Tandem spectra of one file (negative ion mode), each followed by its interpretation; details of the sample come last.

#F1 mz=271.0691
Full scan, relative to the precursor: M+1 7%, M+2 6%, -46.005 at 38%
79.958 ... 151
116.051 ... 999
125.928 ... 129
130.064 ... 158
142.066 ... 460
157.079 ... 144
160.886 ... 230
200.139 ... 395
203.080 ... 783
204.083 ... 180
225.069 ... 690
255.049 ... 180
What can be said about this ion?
Composition C12H12N2NaO4-; not identified further. Another ion of the same compound would help confirm this. Elutes at 3.8 min. Energy setting: 15.

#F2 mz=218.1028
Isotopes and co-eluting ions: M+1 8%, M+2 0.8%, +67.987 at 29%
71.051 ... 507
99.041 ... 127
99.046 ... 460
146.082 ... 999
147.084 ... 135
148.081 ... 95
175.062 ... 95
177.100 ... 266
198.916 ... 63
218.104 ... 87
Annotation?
Composition C9H16NO5-; not identified further. Class: Organooxygen compounds. Elutes at 4.0 min. Energy setting: 15.

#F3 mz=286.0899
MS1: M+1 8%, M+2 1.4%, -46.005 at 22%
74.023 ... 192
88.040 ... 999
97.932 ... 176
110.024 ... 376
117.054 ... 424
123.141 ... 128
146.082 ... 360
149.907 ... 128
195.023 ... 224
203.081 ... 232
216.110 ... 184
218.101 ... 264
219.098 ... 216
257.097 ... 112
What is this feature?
Composition C10H17NNaO7-; not identified further. Class: Organooxygen compounds. Another ion of the same compound would help confirm this. Elutes at 4.0 min. Energy setting: 15.

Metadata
Mass spectrometer: Waters SYNAPT G2-S
